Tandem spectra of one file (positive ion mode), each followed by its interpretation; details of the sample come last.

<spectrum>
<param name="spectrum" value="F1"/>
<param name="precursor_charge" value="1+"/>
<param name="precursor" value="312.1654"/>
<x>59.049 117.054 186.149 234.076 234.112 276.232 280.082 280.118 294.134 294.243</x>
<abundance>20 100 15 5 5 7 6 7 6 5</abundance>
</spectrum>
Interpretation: Ion C12H26NO8+, likely [M+NH4]+ of C12H22O8; structure open. Confidence 0.96. It comes off at 4.3 min.
Structure candidates for C12H22O8 [M+NH4]+, most likely first: COC(=O)COCCOCCOCCOCC(=O)OC: 0.09; CC(O)C(=O)OCCOCCOCCOC(=O)C(C)O: 0.08; O=C(O)CCOCCOCCOCCOCCC(=O)O: 0.06; COCC(=O)OCCOCCOCCOC(=O)COC: 0.04; none of these: 0.73
Annotated peaks: 59.049 C3H7O+; 117.054 C5H9O3+; 186.149 C10H20NO2+

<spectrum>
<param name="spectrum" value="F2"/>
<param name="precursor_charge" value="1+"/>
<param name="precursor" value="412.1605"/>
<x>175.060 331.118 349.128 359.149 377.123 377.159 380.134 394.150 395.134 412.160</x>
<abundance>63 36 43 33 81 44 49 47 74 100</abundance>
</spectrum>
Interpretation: Best ion formula, uncertain: C19H26NO9+. Confidence 0.76. It comes off at 4.3 min.
Annotated peaks: 175.060 C7H11O5+; 331.118 C18H19O6+ (loss of CH7NO3); 349.128 C18H21O7+ (loss of CH5NO2); 377.123 C19H21O8+ (loss of H2O + NH3); 380.134 C18H22NO8+ (loss of CH4O); 394.150 C19H24NO8+ (loss of H2O); 395.134 C19H23O9+ (loss of NH3); 412.160 C19H26NO9+ (precursor)

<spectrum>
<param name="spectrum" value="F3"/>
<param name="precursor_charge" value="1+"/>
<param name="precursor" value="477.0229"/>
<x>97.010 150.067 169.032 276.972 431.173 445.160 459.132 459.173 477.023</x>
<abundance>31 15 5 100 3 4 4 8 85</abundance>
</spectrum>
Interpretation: No annotation. It comes off at 4.3 min.

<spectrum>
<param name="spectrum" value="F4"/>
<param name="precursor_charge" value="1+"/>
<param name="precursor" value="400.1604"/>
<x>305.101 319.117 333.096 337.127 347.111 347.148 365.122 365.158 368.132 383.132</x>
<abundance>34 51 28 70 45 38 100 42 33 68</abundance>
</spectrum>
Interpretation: No annotation. It comes off at 4.3 min.

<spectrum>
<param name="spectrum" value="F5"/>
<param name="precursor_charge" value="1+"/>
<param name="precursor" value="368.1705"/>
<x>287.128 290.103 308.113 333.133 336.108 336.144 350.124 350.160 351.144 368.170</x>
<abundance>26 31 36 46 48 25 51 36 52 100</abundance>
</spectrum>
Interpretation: Ion formula C18H26NO7+; adduct and structure open. Confidence 1.00. It comes off at 4.3 min.
Annotated peaks: 287.128 C17H19O4+ (loss of CH7NO3); 290.103 C15H16NO5+ (loss of C3H10O2); 308.113 C15H18NO6+ (loss of C3H8O); 333.133 C18H21O6+ (loss of H2O + NH3); 336.144 C17H22NO6+ (loss of CH4O); 351.144 C18H23O7+ (loss of NH3); 368.170 C18H26NO7+ (precursor)

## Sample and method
Instrument: Orbitrap Fusion Lumos
Sample: material: algal extract mixed with marine dissolved organic matter; method: positive mode, MS2, Orbitrap Fusion Lumos
Title: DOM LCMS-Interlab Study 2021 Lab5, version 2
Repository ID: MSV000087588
